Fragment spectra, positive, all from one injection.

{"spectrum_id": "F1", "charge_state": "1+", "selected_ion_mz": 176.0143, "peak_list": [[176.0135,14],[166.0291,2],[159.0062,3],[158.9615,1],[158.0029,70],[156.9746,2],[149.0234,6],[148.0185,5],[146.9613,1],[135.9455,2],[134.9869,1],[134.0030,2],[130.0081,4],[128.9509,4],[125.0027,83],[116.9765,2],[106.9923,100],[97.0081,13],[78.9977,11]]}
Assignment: Not annotated. RT 46 s.

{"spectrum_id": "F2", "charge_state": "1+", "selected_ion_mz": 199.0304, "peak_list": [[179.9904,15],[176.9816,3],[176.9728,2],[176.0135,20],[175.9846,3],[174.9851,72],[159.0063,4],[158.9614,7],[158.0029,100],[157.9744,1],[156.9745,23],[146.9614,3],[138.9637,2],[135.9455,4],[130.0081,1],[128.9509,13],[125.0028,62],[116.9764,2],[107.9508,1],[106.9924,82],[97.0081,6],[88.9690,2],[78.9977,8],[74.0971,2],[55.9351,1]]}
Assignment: Unassigned. RT 46 s.

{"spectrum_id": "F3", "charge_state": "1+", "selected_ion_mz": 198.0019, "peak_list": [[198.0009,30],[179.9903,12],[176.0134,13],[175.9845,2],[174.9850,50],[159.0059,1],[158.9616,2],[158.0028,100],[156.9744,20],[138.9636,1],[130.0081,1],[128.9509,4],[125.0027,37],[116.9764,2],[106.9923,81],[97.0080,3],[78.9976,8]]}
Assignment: No annotation. RT 47 s.

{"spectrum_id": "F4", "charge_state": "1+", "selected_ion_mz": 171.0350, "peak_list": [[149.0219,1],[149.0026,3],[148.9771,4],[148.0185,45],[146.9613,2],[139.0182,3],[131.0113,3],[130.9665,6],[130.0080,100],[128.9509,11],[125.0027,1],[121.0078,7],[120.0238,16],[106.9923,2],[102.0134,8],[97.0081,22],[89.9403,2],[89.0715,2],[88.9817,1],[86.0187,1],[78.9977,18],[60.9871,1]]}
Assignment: Unassigned. RT 47 s.

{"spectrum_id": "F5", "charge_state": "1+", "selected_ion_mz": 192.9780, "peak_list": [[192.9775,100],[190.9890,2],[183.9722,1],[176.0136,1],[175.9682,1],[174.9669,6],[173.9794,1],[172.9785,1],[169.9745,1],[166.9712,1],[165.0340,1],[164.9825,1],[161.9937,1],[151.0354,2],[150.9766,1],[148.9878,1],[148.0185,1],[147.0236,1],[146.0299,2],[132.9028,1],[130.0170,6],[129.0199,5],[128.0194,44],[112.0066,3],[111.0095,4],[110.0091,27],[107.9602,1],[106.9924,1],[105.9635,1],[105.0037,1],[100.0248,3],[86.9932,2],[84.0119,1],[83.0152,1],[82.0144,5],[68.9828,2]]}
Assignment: Not annotated. RT 48 s.

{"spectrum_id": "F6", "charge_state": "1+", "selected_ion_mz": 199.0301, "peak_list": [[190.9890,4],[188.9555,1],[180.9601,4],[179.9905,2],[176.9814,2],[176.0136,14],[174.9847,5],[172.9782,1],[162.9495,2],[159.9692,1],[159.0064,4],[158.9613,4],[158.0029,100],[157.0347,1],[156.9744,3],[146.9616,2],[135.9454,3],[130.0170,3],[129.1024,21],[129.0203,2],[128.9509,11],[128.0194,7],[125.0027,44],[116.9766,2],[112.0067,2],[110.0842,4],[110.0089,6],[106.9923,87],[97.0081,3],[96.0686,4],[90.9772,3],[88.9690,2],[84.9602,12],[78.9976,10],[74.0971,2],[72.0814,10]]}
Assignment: Unassigned. RT 52 s.

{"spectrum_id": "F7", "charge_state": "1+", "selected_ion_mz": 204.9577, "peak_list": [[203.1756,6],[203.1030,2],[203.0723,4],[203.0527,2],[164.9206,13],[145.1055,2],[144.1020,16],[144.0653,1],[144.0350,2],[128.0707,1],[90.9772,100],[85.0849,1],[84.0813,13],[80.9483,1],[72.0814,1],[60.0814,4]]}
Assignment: No confident match or formula. RT 53 s.

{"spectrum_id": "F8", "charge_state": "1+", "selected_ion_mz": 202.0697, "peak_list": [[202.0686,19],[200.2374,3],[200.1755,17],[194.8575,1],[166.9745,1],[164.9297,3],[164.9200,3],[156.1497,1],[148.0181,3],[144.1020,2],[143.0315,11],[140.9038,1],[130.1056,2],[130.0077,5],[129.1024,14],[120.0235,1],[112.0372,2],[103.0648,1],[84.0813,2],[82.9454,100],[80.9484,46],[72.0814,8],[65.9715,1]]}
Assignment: No annotation. RT 55 s.

{"spectrum_id": "F9", "charge_state": "1+", "selected_ion_mz": 179.0743, "peak_list": [[179.0737,16,"C7H15O3S+ (precursor)"],[162.0759,1],[160.0969,10],[149.0234,4],[142.0865,1],[118.0865,5],[118.0582,4],[117.0549,100,"C5H9O3+ loss of C2H6S"],[102.0554,1],[99.0445,12,"C5H7O2+ loss of C2H8OS"],[98.0606,3],[89.0239,3,"C3H5O3+ loss of C4H10S"],[87.0446,3,"C4H7O2+ loss of C3H8OS"],[86.0606,1],[85.0289,2],[84.0449,2],[75.0447,5,"C3H7O2+ loss of C4H8OS"],[74.0607,5],[72.0451,1],[71.0498,4,"C4H7O+ loss of C3H8O2S"],[71.0134,2,"C3H3O2+ loss of C4H12OS"],[63.0270,3,"C2H7S+ loss of C5H8O3"],[60.0451,2],[57.0342,12,"C3H5O+ loss of C4H10O2S"],[55.0550,19,"C4H7+ loss of C3H8O3S"]]}
Assignment: Level 2: C7H14O3S | [M+H]+ | C[S+](C)CCC(O)CC(=O)[O-] A positional isomer or stereoisomer could give the same spectrum. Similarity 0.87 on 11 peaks. RT 57 s.

{"spectrum_id": "F10", "charge_state": "1+", "selected_ion_mz": 201.1242, "peak_list": [[201.1235,100,"C9H17N2O3+ (precursor)"],[187.1034,2],[186.1001,28],[184.0972,2],[183.1131,2],[182.1178,11],[182.0813,2],[165.1022,2],[158.0813,2],[154.0864,1],[146.1177,4,"C7H16NO2+ loss of C2HNO"],[142.0864,1],[140.0707,2],[138.0552,3],[128.9511,1],[128.0708,1],[126.0916,2],[126.0553,2],[124.0759,1],[123.1171,5],[110.0603,1],[103.0950,1],[103.0395,1],[102.0918,73,"C5H12NO+ loss of C4H5NO2"],[100.0762,1],[98.9846,3],[98.0606,2],[88.0763,1],[85.0654,4,"C5H9O+ loss of C4H8N2O2"],[84.0814,2],[84.0450,3],[82.0658,1],[70.0658,2],[62.0608,22,"C2H8NO+ loss of C7H9NO2"],[60.0452,1],[57.0707,1]]}
Assignment: The ion is C9H17N2O3+. Estimated probability 1.00. RT 59 s.

{"spectrum_id": "F11", "charge_state": "1+", "selected_ion_mz": 186.0769, "peak_list": [[186.0762,52,"C8H12NO4+ (precursor)"],[184.1333,8],[184.0969,6],[184.0843,8],[170.0812,9],[168.1019,7],[168.0656,26,"C8H10NO3+ loss of H2O"],[152.0707,7],[144.0656,68,"C6H10NO3+ loss of C2H2O"],[142.0863,5,"C7H12NO2+ loss of CO2"],[140.0707,8,"C7H10NO2+ loss of CH2O2"],[139.0583,6],[138.0550,100,"C7H8NO2+ loss of CH4O2"],[128.0708,21,"C6H10NO2+ loss of C2H2O2"],[127.0391,10,"C6H7O3+ loss of C2H5NO"],[126.0552,61,"C6H8NO2+ loss of C2H4O2"],[125.0712,7],[124.0394,5,"C6H6NO2+ loss of C2H6O2"],[116.0709,6,"C5H10NO2+ loss of C3H2O2"],[114.0552,5,"C5H8NO2+ loss of C3H4O2"],[113.0001,9],[111.0444,12,"C6H7O2+ loss of C2H5NO2"],[110.0604,12,"C6H8NO+ loss of C2H4O3"],[109.0288,6,"C6H5O2+ loss of C2H7NO2"],[102.0554,7,"C4H8NO2+ loss of C4H4O2"],[98.0605,21,"C5H8NO+ loss of C3H4O3"],[97.0289,8,"C5H5O2+ loss of C3H7NO2"],[96.0449,16,"C5H6NO+ loss of C3H6O3"],[86.0606,5,"C4H8NO+ loss of C4H4O3"],[84.0450,17,"C4H6NO+ loss of C4H6O3"],[83.0497,9,"C5H7O+ loss of C3H5NO3"],[82.0657,6,"C5H8N+ loss of C3H4O4"],[81.0341,5,"C5H5O+ loss of C3H7NO3"],[70.0658,23,"C4H8N+ loss of C4H4O4"],[60.0451,11,"C2H6NO+ loss of C6H6O3"],[58.0658,10,"C3H8N+ loss of C5H4O4"]]}
Assignment: The ion is C8H12NO4+. Possibly formed in the source. Estimated probability 1.00. RT 59 s.

{"spectrum_id": "F12", "charge_state": "1+", "selected_ion_mz": 162.0767, "peak_list": [[162.0760,18,"C6H12NO4+ (precursor)"],[160.1332,2],[160.0969,5],[145.0691,2],[145.0497,3],[144.1021,2],[144.0656,29,"C6H10NO3+ loss of H2O"],[130.0864,2],[130.0500,10,"C5H8NO3+ loss of CH4O"],[117.0742,1],[116.0709,24,"C5H10NO2+ loss of CH2O2"],[103.0587,2],[102.0554,57,"C4H8NO2+ loss of C2H4O2"],[101.0602,2],[100.0762,1],[100.0479,5],[99.0445,100,"C5H7O2+ loss of CH5NO2"],[98.0606,2],[97.0288,1],[91.0395,2],[88.0398,10,"C3H6NO2+ loss of C3H6O2"],[86.0606,2],[85.0654,3],[85.0484,2],[85.0290,5,"C4H5O2+ loss of C2H7NO2"],[84.0813,2],[84.0450,54,"C4H6NO+ loss of C2H6O3"],[74.0607,3],[73.0291,1],[72.0451,3],[71.0498,25,"C4H7O+ loss of C2H5NO3"],[69.0342,2],[61.0291,3],[61.0114,18],[60.0451,4,"C2H6NO+ loss of C4H6O3"],[56.0502,2]]}
Assignment: The ion is C6H12NO4+. Estimated probability 0.95. RT 59 s.

{"spectrum_id": "F13", "charge_state": "1+", "selected_ion_mz": 192.1238, "peak_list": [[192.1229,21,"C8H18NO4+ (precursor)"],[190.1438,7],[190.1075,5],[174.1125,5,"C8H16NO3+ loss of H2O"],[174.0763,3],[160.0968,21,"C7H14NO3+ loss of CH4O"],[142.0863,4],[132.1019,5,"C6H14NO2+ loss of C2H4O2"],[132.0738,4],[132.0656,4],[131.0704,100,"C6H11O3+ loss of C2H7NO"],[118.0865,9,"C5H12NO2+ loss of C3H6O2"],[118.0501,3],[116.0709,4,"C5H10NO2+ loss of C3H8O2"],[114.0553,5,"C5H8NO2+ loss of C3H10O2"],[113.0600,7,"C6H9O2+ loss of C2H9NO2"],[110.0364,3],[104.1074,2],[104.0710,3],[103.0394,12,"C4H7O3+ loss of C4H11NO"],[102.0554,4,"C4H8NO2+ loss of C4H10O2"],[101.0601,2],[100.0761,3],[99.0445,6,"C5H7O2+ loss of C3H11NO2"],[98.0605,7,"C5H8NO+ loss of C3H10O3"],[90.0554,2],[88.0763,3],[87.0446,2],[86.0606,3],[84.0450,4,"C4H6NO+ loss of C4H12O3"],[83.0497,2],[74.0607,19,"C3H8NO+ loss of C5H10O3"],[71.0498,11,"C4H7O+ loss of C4H11NO3"],[61.0291,3],[60.0451,3],[57.0342,12,"C3H5O+ loss of C5H13NO3"]]}
Assignment: The ion is C8H18NO4+. Estimated probability 1.00. RT 60 s.

{"spectrum_id": "F14", "charge_state": "1+", "selected_ion_mz": 310.1509, "peak_list": [[310.1494,100,"C12H24NO8+ (precursor)"],[308.1860,9],[308.1690,5],[308.1499,4],[293.1411,4],[292.1392,35,"C12H22NO7+ loss of H2O"],[278.1236,20,"C11H20NO7+ loss of CH4O"],[274.1289,6,"C12H20NO6+ loss of 2 H2O"],[260.1128,8,"C11H18NO6+ loss of CH6O2"],[245.1136,5],[242.1020,4,"C11H16NO5+ loss of CH8O3"],[218.1024,6,"C9H16NO5+ loss of C3H8O3"],[180.0692,9],[166.0534,14],[158.0813,11,"C7H12NO3+ loss of C5H12O5"],[148.0967,5,"C6H14NO3+ loss of C6H10O5"],[146.0812,10,"C6H12NO3+ loss of C6H12O5"],[144.0656,6,"C6H10NO3+ loss of C6H14O5"],[130.0864,20,"C6H12NO2+ loss of C6H12O6"],[128.0707,4,"C6H10NO2+ loss of C6H14O6"],[127.0391,4,"C6H7O3+ loss of C6H17NO5"],[116.0709,12,"C5H10NO2+ loss of C7H14O6"],[102.0553,5,"C4H8NO2+"],[99.0446,5,"C5H7O2+"],[98.0605,6,"C5H8NO+"],[97.0289,5,"C5H5O2+"],[88.0399,11,"C3H6NO2+"],[87.0446,7,"C4H7O2+"],[85.0290,6,"C4H5O2+"],[84.0813,5,"C5H10N+"],[84.0450,9,"C4H6NO+"],[74.0607,13,"C3H8NO+"],[74.0243,4,"C2H4NO2+"],[71.0498,4,"C4H7O+"],[70.0659,5,"C4H8N+"],[56.0502,7,"C3H6N+"]]}
Assignment: Tentative composition C12H24NO8+. Estimated probability 0.89. RT 60 s.
Structure candidates for C12H23NO8 [M+H]+, most likely first: OCC1CNCC(OC2OC(CO)C(O)C(O)C2O)C1O (0.04); OCC1CNCC(O)C1OC1OC(CO)C(O)C(O)C1O (0.04); OCC1NCCC(OC2OC(CO)C(O)C(O)C2O)C1O (0.04); OCC1NCCC(O)C1OC1OC(CO)C(O)C(O)C1O (0.04); none of these (0.84)

{"spectrum_id": "F15", "charge_state": "1+", "selected_ion_mz": 190.1085, "peak_list": [[190.1073,100,"C8H16NO4+ (precursor)"],[188.1280,24],[188.0920,24],[172.0969,31,"C8H14NO3+ loss of H2O"],[170.0812,14],[160.0968,18,"C7H14NO3+ loss of CH2O"],[158.0812,14,"C7H12NO3+ loss of CH4O"],[158.0029,25],[149.0235,14],[144.1020,17,"C7H14NO2+ loss of CH2O2"],[132.1020,38,"C6H14NO2+ loss of C2H2O2"],[131.0704,16,"C6H11O3+ loss of C2H5NO"],[130.0864,30,"C6H12NO2+ loss of C2H4O2"],[129.0548,20,"C6H9O3+ loss of C2H7NO"],[129.0103,30],[128.0708,40,"C6H10NO2+ loss of C2H6O2"],[126.0552,17,"C6H8NO2+ loss of C2H8O2"],[125.0027,19],[118.0865,17,"C5H12NO2+ loss of C3H4O2"],[116.0709,99,"C5H10NO2+ loss of C3H6O2"],[112.0760,18,"C6H10NO+ loss of C2H6O3"],[111.0444,26,"C6H7O2+ loss of C2H9NO2"],[110.0604,14,"C6H8NO+ loss of C2H8O3"],[106.9923,25],[99.0445,19,"C5H7O2+ loss of C3H9NO2"],[98.0605,20,"C5H8NO+ loss of C3H8O3"],[93.0340,23,"C6H5O+ loss of C2H11NO3"],[86.0970,29,"C5H12N+ loss of C3H4O4"],[85.0290,18,"C4H5O2+ loss of C4H11NO2"],[84.0450,35,"C4H6NO+ loss of C4H10O3"],[83.0498,16,"C5H7O+ loss of C3H9NO3"],[74.0607,32,"C3H8NO+ loss of C5H8O3"],[72.0815,57,"C4H10N+ loss of C4H6O4"],[70.0658,16,"C4H8N+ loss of C4H8O4"],[65.0393,27,"C5H5+ loss of C3H11NO4"],[60.0451,16,"C2H6NO+ loss of C6H10O3"]]}
Assignment: The ion is C8H16NO4+. Estimated probability 0.99. RT 62 s.

{"spectrum_id": "F16", "charge_state": "1+", "selected_ion_mz": 259.1304, "peak_list": [[259.1288,100,"C11H19N2O5+ (precursor)"],[245.1087,2],[244.1053,16,"C10H16N2O5+•"],[242.1025,3,"C11H16NO5+ loss of NH3"],[241.1185,2,"C11H17N2O4+ loss of H2O"],[224.0920,3,"C11H14NO4+ loss of H2O + NH3"],[223.1074,2,"C11H15N2O3+ loss of 2 H2O"],[217.0682,1],[214.1074,11,"C10H16NO4+ loss of CH3NO"],[213.0871,3,"C9H13N2O4+ loss of C2H6O"],[212.0916,2,"C10H14NO4+ loss of CH5NO"],[212.0792,1],[210.0762,2,"C10H12NO4+ loss of CH7NO"],[200.0918,3,"C9H14NO4+ loss of C2H5NO"],[199.1079,1,"C9H15N2O3+ loss of C2H4O2"],[195.9590,1],[186.0761,2,"C8H12NO4+ loss of C3H7NO"],[185.0923,2,"C8H13N2O3+ loss of C3H6O2"],[184.0843,4,"C8H12N2O3+•"],[182.0812,4,"C9H12NO3+ loss of C2H7NO2"],[180.0658,1,"C9H10NO3+ loss of C2H9NO2"],[168.0657,1,"C8H10NO3+ loss of C3H9NO2"],[160.0970,3,"C7H14NO3+ loss of C4H5NO2"],[154.0863,3,"C8H12NO2+ loss of C3H7NO3"],[152.0706,5,"C8H10NO2+ loss of C3H9NO3"],[151.0864,1,"C8H11N2O+ loss of C3H8O4"],[140.0709,1,"C7H10NO2+ loss of C4H9NO3"],[136.0757,1,"C8H10NO+ loss of C3H9NO4"],[130.0862,1,"C6H12NO2+ loss of C5H7NO3"],[126.0553,1,"C6H8NO2+ loss of C5H11NO3"],[124.0759,1,"C7H10NO+ loss of C4H9NO4"],[122.0603,1,"C7H8NO+ loss of C4H11NO4"],[116.0709,5,"C5H10NO2+ loss of C6H9NO3"],[94.0656,1,"C6H8N+ loss of C5H11NO5"],[84.0449,1,"C4H6NO+ loss of C7H13NO4"],[70.0658,3,"C4H8N+ loss of C7H11NO5"]]}
Assignment: The ion is C11H19N2O5+. Estimated probability 1.00. RT 66 s.

{"spectrum_id": "F17", "charge_state": "1+", "selected_ion_mz": 279.1606, "peak_list": [[277.1759,2],[277.1542,4],[277.1173,4],[277.0912,2],[263.1029,2],[262.1295,4],[262.1051,2],[261.1229,2],[260.1119,2],[251.0441,4],[248.1131,4],[235.1074,1],[230.1024,2],[205.0861,2],[200.9844,3],[180.0691,3],[157.0497,2],[157.0076,2],[155.0341,2],[152.0705,2],[150.0268,8],[149.0235,100,"C8H5O3+ loss of C8H18O"],[144.0658,2],[140.0706,2],[138.0553,2],[136.0619,2],[127.0391,2],[126.0551,2],[116.0709,2],[111.0443,2],[110.0604,2],[99.0446,2],[85.0290,2],[74.0607,2],[70.0658,2],[57.0706,3]]}
Assignment: Ion C16H23O4+, likely [M+H]+ of C16H22O4; structure open. Estimated probability 0.97. RT 66 s.
Structure candidates for C16H22O4 [M+H]+, most likely first: Dibutyl phthalate, CCCCOC(=O)c1ccccc1C(=O)OCCCC (0.24); Diisobutyl phthalate, CC(C)COC(=O)c1ccccc1C(=O)OCC(C)C (0.05); Butyl isobutyl phthalate, CCCCOC(=O)c1ccccc1C(=O)OCC(C)C (0.03); none of these (0.68)

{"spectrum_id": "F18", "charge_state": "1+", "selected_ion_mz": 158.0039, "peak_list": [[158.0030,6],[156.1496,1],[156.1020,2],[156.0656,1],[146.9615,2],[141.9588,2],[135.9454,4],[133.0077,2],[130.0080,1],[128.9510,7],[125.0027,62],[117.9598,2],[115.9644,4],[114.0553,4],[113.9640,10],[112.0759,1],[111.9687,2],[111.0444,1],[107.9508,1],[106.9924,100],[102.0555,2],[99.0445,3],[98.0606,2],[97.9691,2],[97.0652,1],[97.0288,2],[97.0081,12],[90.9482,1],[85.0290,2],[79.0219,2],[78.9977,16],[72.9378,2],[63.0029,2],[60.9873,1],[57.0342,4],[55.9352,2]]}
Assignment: Unassigned. RT 69 s.

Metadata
Listed for the study as a whole: Synechococcus, environmental samples
Instrument: Q Exactive HF-X
Study design: Interlaboratory comparison of LC-MS analysis of marine dissolved organic matter and algal extracts. Runs are replicate injections of DOM samples and blanks from one lab in positive mode.
Preparation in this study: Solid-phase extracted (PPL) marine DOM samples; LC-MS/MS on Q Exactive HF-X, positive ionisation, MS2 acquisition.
This injection: method: positive mode, MS2, Q Exactive HF-X
Data set: DOM Interlab-LCMS 2021 - lab 18
